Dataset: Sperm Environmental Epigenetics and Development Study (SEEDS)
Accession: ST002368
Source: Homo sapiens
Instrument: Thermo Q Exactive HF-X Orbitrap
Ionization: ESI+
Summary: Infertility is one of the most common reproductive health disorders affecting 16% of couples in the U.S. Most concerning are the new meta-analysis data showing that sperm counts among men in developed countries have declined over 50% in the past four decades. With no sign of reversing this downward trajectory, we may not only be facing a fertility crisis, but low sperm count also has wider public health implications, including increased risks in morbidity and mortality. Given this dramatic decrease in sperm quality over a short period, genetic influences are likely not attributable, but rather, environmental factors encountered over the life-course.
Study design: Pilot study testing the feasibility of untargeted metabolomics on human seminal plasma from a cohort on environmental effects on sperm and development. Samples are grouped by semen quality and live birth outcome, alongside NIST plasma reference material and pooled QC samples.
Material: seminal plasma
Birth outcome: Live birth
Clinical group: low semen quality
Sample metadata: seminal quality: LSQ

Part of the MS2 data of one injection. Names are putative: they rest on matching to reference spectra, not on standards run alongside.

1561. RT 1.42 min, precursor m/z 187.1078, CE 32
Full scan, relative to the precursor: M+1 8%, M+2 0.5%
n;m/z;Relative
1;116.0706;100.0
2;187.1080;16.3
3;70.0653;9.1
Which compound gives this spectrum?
Ion formula C8H15N2O3+; adduct and structure open. Class: Carboxylic acids and derivatives. Possibly formed in the source. Confidence 1.00.
Peak formulas, by exact mass: 70.0653 C4H8N+ loss of C4H7NO3; 116.0706 C5H10NO2+ loss of C3H5NO; 187.1080 precursor

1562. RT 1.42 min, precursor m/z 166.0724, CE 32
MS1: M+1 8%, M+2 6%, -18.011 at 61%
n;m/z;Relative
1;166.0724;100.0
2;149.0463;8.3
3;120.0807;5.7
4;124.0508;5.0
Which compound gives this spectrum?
C6H8N5O+; most likely C6H7N5O as [M+H]+. No structure assigned. Confidence 0.97.
Peak formulas, by exact mass: 124.0508 C5H6N3O+ loss of CH2N2; 149.0463 C6H5N4O+ loss of NH3; 166.0724 precursor
Candidates for C6H7N5O [M+H]+, with the chance of each: 7-MeG, Cn1cnc2nc(N)nc(O)c21: 0.39; 9-Methylguanine, Cn1cnc2c(O)nc(N)nc21: 0.11; 1-Methylguanine, Cn1c(N)nc2nc[nH]c2c1=O: 0.03; other: 0.47

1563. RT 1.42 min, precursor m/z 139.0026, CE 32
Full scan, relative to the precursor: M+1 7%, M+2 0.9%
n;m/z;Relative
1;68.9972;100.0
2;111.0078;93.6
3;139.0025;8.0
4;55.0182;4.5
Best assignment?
Ion formula C6H3O4+; adduct and structure open. Confidence 1.00.
Peak formulas, by exact mass: 55.0182 C3H3O+ loss of C3O3; 68.9972 C3HO2+ loss of C3H2O2; 111.0078 C5H3O3+ loss of CO; 139.0025 precursor
Candidates for C6H4O5 [M+H-H2O]+, with the chance of each: 2-hydroxy-6-oxopyran-4-carboxylic acid, O=C(O)c1cc(O)oc(=O)c1: 0.05; 4-hydroxy-6-oxopyran-3-carboxylic acid, O=C(O)c1coc(=O)cc1O: 0.05; 4-hydroxy-6-oxopyran-2-carboxylic acid, O=C(O)c1cc(O)cc(=O)o1: 0.04; other: 0.86

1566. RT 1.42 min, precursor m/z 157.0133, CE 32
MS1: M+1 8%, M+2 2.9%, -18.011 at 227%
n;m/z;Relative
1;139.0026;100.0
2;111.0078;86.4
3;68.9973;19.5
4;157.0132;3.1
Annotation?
C6H5O5+; most likely C6H4O5 as [M+H]+. No structure assigned. Confidence 0.92.
Peak formulas, by exact mass: 68.9973 C3HO2+ loss of C3H4O3; 111.0078 C5H3O3+ loss of CH2O2; 157.0132 precursor
Candidates, with the chance of each: 2-hydroxy-6-oxopyran-4-carboxylic acid, O=C(O)c1cc(O)oc(=O)c1 as [M+H]+: 0.10; Citric acid, O=C(O)CC(O)(CC(=O)O)C(=O)O as [M+H-2H2O]+: 0.08; 4-hydroxy-6-oxopyran-3-carboxylic acid, O=C(O)c1coc(=O)cc1O as [M+H]+: 0.07; other: 0.75

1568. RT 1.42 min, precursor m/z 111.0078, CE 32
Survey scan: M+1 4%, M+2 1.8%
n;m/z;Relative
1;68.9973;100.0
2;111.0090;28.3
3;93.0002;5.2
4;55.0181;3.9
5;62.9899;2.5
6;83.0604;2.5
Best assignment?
Ion formula C5H3O3+; adduct and structure open. Confidence 0.96.
Peak formulas, by exact mass: 68.9973 C3HO2+ loss of C2H2O; 111.0090 precursor

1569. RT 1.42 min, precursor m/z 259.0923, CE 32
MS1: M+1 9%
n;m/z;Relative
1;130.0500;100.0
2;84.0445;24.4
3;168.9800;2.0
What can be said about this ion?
Ion formula C10H15N2O6+; adduct and structure open. Class: Carboxylic acids and derivatives. Confidence 1.00.
Peak formulas, by exact mass: 84.0445 C4H6NO+ loss of C6H9NO5; 130.0500 C5H8NO3+ loss of C5H7NO3

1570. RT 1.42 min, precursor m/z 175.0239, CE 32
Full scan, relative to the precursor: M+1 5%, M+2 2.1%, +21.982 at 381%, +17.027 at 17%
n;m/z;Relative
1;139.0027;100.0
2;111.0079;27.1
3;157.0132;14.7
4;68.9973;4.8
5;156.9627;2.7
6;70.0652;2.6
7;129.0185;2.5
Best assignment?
C6H7O6+; most likely C6H6O6 as [M+H]+. No structure assigned. Class: Carboxylic acids and derivatives. Confidence 0.99.
Peak formulas, by exact mass: 68.9973 C3HO2+ loss of C3H6O4; 111.0079 C5H3O3+ loss of CH2O2 + H2O; 157.0132 C6H5O5+ loss of H2O
Candidates, with the chance of each: Aconitic acid, O=C(O)C=C(CC(=O)O)C(=O)O as [M+H]+: 0.44; 3,4-dihydroxyhexa-2,4-dienedioic acid, O=C(O)C=C(O)C(O)=CC(=O)O as [M+H]+: 0.18; Citric acid, O=C(O)CC(O)(CC(=O)O)C(=O)O as [M+H-H2O]+: 0.15; 4,5,6-trihydroxycyclohexane-1,2,3-trione, O=C1C(=O)C(O)C(O)C(O)C1=O as [M+H]+: 0.04; other: 0.19

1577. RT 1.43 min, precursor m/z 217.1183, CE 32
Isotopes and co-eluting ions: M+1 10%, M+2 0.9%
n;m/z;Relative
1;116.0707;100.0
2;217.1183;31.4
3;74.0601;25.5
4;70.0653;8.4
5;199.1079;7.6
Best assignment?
[M+H]+ of C9H16N2O4. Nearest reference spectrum H-thr-pro-oh, CC(O)C(N)C(=O)N1CCCC1C(=O)O; the fit is partial, so an isomer is as likely. (Organic acids and derivatives / Carboxylic acids and derivatives).
Peak formulas, by exact mass: 70.0653 C4H8N+ loss of C5H9NO4; 74.0601 C3H8NO+ loss of C6H9NO3; 116.0707 C5H10NO2+ loss of C4H7NO2; 199.1079 C9H15N2O3+ loss of H2O; 217.1183 precursor

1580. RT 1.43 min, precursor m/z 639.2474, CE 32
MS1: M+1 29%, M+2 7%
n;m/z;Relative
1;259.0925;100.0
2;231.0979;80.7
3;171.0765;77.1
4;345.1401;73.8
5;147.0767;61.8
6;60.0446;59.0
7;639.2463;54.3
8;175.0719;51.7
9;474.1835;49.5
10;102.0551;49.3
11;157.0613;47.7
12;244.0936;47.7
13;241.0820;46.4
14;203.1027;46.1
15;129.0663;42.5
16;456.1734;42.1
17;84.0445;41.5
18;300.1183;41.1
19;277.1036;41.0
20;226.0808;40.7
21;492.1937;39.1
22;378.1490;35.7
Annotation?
C23H39N6O15+; most likely C23H38N6O15 as [M+H]+. No structure assigned. Class: Polypeptides. Confidence 0.93.
Peak formulas, by exact mass: 60.0446 C2H6NO+; 84.0445 C4H6NO+; 102.0551 C4H8NO2+; 129.0663 C5H9N2O2+; 147.0767 C5H11N2O3+; 157.0613 C6H9N2O3+; 171.0765 C7H11N2O3+; 203.1027 C8H15N2O4+; 226.0808 C7H10N6O3+•; 231.0979 C9H15N2O5+; 241.0820 C10H13N2O5+; 244.0936 C9H14N3O5+; 259.0925 C10H15N2O6+; 300.1183 C12H18N3O6+; 456.1734 C18H26N5O9+ loss of C5H13NO6; 639.2463 precursor
Candidates for C23H38N6O15 [M+H]+, with the chance of each: CC(O)C(NC(=O)C(CO)NC(=O)C(CO)NC(=O)C(N)CO)C(=O)NC(CCC(=O)O)C(=O)NC(CCC(=O)O)C(=O)O (in silico): 0.13; other: 0.87

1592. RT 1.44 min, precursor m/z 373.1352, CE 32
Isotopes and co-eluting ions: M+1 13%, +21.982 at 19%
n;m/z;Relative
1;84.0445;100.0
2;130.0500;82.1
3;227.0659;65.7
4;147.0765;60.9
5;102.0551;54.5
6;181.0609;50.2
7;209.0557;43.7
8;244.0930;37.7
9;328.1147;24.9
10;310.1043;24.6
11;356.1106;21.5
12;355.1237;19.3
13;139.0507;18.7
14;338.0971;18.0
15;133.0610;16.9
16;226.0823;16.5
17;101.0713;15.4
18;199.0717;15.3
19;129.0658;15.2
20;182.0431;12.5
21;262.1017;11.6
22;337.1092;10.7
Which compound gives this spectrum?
C14H21N4O8+; most likely C14H20N4O8 as [M+H]+. No structure assigned. Confidence 0.86.
Peak formulas, by exact mass: 84.0445 C4H6NO+; 101.0713 C4H9N2O+; 102.0551 C4H8NO2+; 129.0658 C5H9N2O2+; 130.0500 C5H8NO3+; 133.0610 C4H9N2O3+; 139.0507 C6H7N2O2+; 147.0765 C5H11N2O3+; 181.0609 C8H9N2O3+ loss of C6H12N2O5; 199.0717 C8H11N2O4+ loss of C6H10N2O4; 209.0557 C9H9N2O4+ loss of C5H12N2O4; 226.0823 C9H12N3O4+ loss of C5H9NO4; 227.0659 C9H11N2O5+ loss of C5H10N2O3; 244.0930 C9H14N3O5+ loss of C5H7NO3; 310.1043 C13H16N3O6+ loss of CH5NO2; 328.1147 C13H18N3O7+ loss of CH3NO
Candidates, with the chance of each: NC(=O)CCC(NC(=O)C(CC(=O)O)NC(=O)C1CCC(=O)N1)C(=O)O as [M+H]+ (in silico): 0.08; Glu-Asp-Gln, NC(=O)CCC(NC(=O)C(CC(=O)O)NC(=O)C(N)CCC(=O)O)C(=O)O as [M+H-H2O]+: 0.06; other: 0.86

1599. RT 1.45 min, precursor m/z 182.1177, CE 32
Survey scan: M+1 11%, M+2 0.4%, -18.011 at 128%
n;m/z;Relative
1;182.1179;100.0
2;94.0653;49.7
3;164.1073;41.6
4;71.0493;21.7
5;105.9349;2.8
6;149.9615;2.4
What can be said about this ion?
Ion formula C10H16NO2+; adduct and structure open. Confidence 0.99.
Peak formulas, by exact mass: 71.0493 C4H7O+ loss of C6H9NO; 94.0653 C6H8N+ loss of C4H8O2; 164.1073 C10H14NO+ loss of H2O; 182.1179 precursor
Candidates for C10H15NO2 [M+H]+, with the chance of each: 2-anilino-2-methylpropane-1,3-diol, CC(CO)(CO)Nc1ccccc1: 0.46; Bipolamine B, Cc1ccc2n1C(C)C(O)C(O)C2: 0.05; other: 0.49

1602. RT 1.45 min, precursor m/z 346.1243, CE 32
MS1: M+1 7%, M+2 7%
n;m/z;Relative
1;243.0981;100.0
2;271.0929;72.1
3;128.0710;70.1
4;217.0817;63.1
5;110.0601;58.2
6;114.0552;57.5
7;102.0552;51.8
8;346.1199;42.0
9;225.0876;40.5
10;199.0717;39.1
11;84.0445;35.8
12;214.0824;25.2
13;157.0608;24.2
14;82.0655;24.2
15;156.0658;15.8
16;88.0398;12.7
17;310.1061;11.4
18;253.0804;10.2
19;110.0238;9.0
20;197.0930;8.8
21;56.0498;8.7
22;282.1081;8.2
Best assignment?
Ion formula C13H20N3O8+; adduct and structure open. Confidence 0.91.
Peak formulas, by exact mass: 56.0498 C3H6N+; 82.0655 C5H8N+; 84.0445 C4H6NO+; 88.0398 C3H6NO2+; 102.0552 C4H8NO2+; 110.0238 C5H4NO2+; 110.0601 C6H8NO+; 114.0552 C5H8NO2+; 128.0710 C6H10NO2+; 156.0658 C7H10NO3+ loss of C6H10N2O5; 157.0608 C6H9N2O3+ loss of C7H11NO5; 197.0930 C9H13N2O3+ loss of C4H7NO5; 199.0717 C8H11N2O4+ loss of C5H9NO4; 214.0824 C8H12N3O4+ loss of C5H8O4; 217.0817 C8H13N2O5+ loss of C5H7NO3; 225.0876 C10H13N2O4+ loss of C3H7NO4; 243.0981 C10H15N2O5+ loss of C3H5NO3; 271.0929 C11H15N2O6+ loss of C2H5NO2; 282.1081 C12H16N3O5+ loss of CH2O2 + H2O

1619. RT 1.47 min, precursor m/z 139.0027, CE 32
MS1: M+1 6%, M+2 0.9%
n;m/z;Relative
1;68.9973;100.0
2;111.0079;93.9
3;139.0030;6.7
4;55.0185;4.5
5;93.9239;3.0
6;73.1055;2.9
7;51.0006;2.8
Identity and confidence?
Ion formula C6H3O4+; adduct and structure open. Confidence 1.00.
Peak formulas, by exact mass: 55.0185 C3H3O+ loss of C3O3; 68.9973 C3HO2+ loss of C3H2O2; 111.0079 C5H3O3+ loss of CO; 139.0030 precursor
Candidates for C6H4O5 [M+H-H2O]+, with the chance of each: 2-hydroxy-6-oxopyran-4-carboxylic acid, O=C(O)c1cc(O)oc(=O)c1: 0.05; 4-hydroxy-6-oxopyran-3-carboxylic acid, O=C(O)c1coc(=O)cc1O: 0.05; 4-hydroxy-6-oxopyran-2-carboxylic acid, O=C(O)c1cc(O)cc(=O)o1: 0.04; other: 0.86

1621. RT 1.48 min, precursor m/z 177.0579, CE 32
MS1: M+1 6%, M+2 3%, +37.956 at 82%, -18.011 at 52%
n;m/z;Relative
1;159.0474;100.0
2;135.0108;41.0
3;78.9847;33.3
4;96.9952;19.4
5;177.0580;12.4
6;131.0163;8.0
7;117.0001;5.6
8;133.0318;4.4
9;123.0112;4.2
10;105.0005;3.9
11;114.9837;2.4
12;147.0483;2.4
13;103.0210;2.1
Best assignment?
Best ion formula, uncertain: C7H13O3S+. Confidence 0.83.
Peak formulas, by exact mass: 78.9847 CH3O2S+ loss of C6H10O; 96.9952 CH5O3S+ loss of C6H8; 117.0001 C4H5O2S+ loss of C3H8O; 123.0112 C3H7O3S+ loss of C4H6; 131.0163 C5H7O2S+ loss of C2H6O; 133.0318 C5H9O2S+ loss of C2H4O; 135.0108 C4H7O3S+ loss of C3H6; 159.0474 C7H11O2S+ loss of H2O; 177.0580 precursor

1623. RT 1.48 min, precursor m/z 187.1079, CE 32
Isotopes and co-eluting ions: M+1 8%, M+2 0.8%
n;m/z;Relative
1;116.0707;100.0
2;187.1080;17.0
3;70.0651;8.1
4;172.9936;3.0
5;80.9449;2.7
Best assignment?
Ion formula C8H15N2O3+; adduct and structure open. Class: Carboxylic acids and derivatives. Possibly formed in the source. Confidence 1.00.
Peak formulas, by exact mass: 70.0651 C4H8N+ loss of C4H7NO3; 116.0707 C5H10NO2+ loss of C3H5NO; 187.1080 precursor

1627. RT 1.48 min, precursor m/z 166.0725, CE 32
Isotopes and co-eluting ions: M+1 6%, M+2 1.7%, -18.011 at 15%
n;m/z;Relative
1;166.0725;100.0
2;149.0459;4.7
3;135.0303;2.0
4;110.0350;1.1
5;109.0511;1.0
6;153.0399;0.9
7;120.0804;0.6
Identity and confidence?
Ion formula C6H8N5O+; adduct and structure open. Class: Imidazopyrimidines. Confidence 1.00.
Peak formulas, by exact mass: 109.0511 C4H5N4+ loss of C2H3NO; 110.0350 C4H4N3O+ loss of C2H4N2; 135.0303 C5H3N4O+ loss of CH5N; 149.0459 C6H5N4O+ loss of NH3; 166.0725 precursor

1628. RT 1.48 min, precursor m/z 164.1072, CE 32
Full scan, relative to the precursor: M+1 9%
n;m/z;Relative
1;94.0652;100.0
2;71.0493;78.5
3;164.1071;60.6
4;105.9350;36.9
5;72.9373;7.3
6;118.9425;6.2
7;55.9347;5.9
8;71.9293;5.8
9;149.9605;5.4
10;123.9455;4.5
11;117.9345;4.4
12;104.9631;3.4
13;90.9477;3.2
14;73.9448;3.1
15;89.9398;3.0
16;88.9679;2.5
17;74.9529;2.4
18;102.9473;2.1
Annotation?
C10H14NO+; most likely C10H13NO as [M+H]+. No structure assigned. Confidence 0.96.
Peak formulas, by exact mass: 71.0493 C4H7O+ loss of C6H7N; 94.0652 C6H8N+ loss of C4H6O; 164.1071 precursor

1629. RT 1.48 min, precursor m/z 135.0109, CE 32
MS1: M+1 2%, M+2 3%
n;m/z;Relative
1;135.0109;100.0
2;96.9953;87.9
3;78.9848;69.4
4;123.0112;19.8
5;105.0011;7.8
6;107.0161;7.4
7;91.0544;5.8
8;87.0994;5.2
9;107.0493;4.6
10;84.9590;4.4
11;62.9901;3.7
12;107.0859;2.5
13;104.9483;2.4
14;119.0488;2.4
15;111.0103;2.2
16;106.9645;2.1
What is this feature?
Best ion formula, uncertain: C4H7O3S+. Confidence 0.57.
Peak formulas, by exact mass: 62.9901 CH3OS+ loss of C3H4O2; 78.9848 CH3O2S+ loss of C3H4O; 96.9953 CH5O3S+ loss of C3H2; 105.0011 C3H5O2S+ loss of CH2O; 107.0161 C3H7O2S+ loss of CO; 135.0109 precursor

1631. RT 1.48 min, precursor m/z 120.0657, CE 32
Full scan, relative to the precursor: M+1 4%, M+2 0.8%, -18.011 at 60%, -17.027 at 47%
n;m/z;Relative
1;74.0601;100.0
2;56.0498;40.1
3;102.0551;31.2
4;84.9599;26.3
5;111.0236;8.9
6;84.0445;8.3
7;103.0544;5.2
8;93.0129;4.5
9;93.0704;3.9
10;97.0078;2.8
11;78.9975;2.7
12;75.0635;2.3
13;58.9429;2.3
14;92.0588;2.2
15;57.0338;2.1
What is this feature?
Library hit: threonine; C4H9NO3; [M+H]+; CC(O)C(N)C(=O)O. Ambiguous: Homoserine (NC(CCO)C(=O)O) fits too. Class: Carboxylic acids and derivatives.
Peak formulas, by exact mass: 56.0498 C3H6N+ loss of CH2O2 + H2O; 74.0601 C3H8NO+ loss of CH2O2; 84.0445 C4H6NO+ loss of 2 H2O; 102.0551 C4H8NO2+ loss of H2O

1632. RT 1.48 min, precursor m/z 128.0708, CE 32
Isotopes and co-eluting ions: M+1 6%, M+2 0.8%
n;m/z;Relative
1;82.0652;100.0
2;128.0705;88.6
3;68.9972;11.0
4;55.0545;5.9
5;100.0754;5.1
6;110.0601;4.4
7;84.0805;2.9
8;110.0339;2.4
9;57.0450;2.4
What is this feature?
Ion formula C6H10NO2+; adduct and structure open. Confidence 1.00.
Peak formulas, by exact mass: 55.0545 C4H7+ loss of C2H3NO2; 68.9972 C3HO2+ loss of C3H9N; 82.0652 C5H8N+ loss of CH2O2; 100.0754 C5H10NO+ loss of CO; 110.0601 C6H8NO+ loss of H2O; 128.0705 precursor

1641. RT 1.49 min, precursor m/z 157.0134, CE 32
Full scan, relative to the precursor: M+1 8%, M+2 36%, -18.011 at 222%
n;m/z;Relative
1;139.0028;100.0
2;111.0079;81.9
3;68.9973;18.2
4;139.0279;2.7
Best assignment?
C6H5O5+; most likely C6H4O5 as [M+H]+. No structure assigned. Confidence 0.92.
Peak formulas, by exact mass: 68.9973 C3HO2+ loss of C3H4O3; 111.0079 C5H3O3+ loss of CH2O2
Candidates, with the chance of each: 2-hydroxy-6-oxopyran-4-carboxylic acid, O=C(O)c1cc(O)oc(=O)c1 as [M+H]+: 0.10; Citric acid, O=C(O)CC(O)(CC(=O)O)C(=O)O as [M+H-2H2O]+: 0.08; 4-hydroxy-6-oxopyran-3-carboxylic acid, O=C(O)c1coc(=O)cc1O as [M+H]+: 0.07; other: 0.75

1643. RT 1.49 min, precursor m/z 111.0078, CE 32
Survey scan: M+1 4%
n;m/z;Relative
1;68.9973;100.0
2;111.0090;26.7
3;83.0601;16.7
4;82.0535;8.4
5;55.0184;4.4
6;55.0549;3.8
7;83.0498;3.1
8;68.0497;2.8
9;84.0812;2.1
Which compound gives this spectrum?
Ion formula C5H3O3+; adduct and structure open. Possibly formed in the source. Confidence 0.98.
Peak formulas, by exact mass: 55.0184 C3H3O+ loss of C2O2; 68.9973 C3HO2+ loss of C2H2O; 111.0090 precursor

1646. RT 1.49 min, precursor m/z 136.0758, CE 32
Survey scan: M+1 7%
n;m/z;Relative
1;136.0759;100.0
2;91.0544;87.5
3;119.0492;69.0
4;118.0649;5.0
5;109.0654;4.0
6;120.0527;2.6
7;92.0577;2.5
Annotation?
Ion formula C8H10NO+; adduct and structure open. Possibly formed in the source. Confidence 1.00.
Peak formulas, by exact mass: 91.0544 C7H7+ loss of CH3NO; 109.0654 C7H9O+ loss of HCN; 118.0649 C8H8N+ loss of H2O; 119.0492 C8H7O+ loss of NH3; 136.0759 precursor

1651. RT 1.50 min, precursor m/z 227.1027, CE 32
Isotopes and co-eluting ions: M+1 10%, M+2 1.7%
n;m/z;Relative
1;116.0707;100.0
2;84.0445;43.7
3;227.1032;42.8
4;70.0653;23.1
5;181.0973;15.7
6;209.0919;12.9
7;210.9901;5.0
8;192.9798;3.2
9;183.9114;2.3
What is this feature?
PyroGlu-Pro, C10H14N2O4, [M+H]+, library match (level 2). SMILES O=C1CCC(C(=O)N2CCCC2C(=O)O)N1. (Organic acids and derivatives / Carboxylic acids and derivatives).
Peak formulas, by exact mass: 70.0653 C4H8N+ pyrrolinium (proline/pyrrolidine immonium); 84.0445 C4H6NO+ (piece *C1CCC(=O)N1); 116.0707 C5H10NO2+ loss of C5H5NO2; 181.0973 C9H13N2O2+ loss of CH2O2; 209.0919 C10H13N2O3+ loss of H2O; 227.1032 precursor

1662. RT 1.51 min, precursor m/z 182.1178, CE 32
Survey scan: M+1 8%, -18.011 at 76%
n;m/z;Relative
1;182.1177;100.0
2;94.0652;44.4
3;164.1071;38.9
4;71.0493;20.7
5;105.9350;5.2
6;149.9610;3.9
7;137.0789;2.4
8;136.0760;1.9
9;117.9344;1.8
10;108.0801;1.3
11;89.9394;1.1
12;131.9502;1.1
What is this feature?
Ion formula C10H16NO2+; adduct and structure open. Confidence 0.99.
Peak formulas, by exact mass: 71.0493 C4H7O+ loss of C6H9NO; 94.0652 C6H8N+ loss of C4H8O2; 136.0760 C8H10NO+ loss of C2H6O; 164.1071 C10H14NO+ loss of H2O; 182.1177 precursor
Candidates for C10H15NO2 [M+H]+, with the chance of each: 2-anilino-2-methylpropane-1,3-diol, CC(CO)(CO)Nc1ccccc1: 0.46; Bipolamine B, Cc1ccc2n1C(C)C(O)C(O)C2: 0.05; other: 0.49
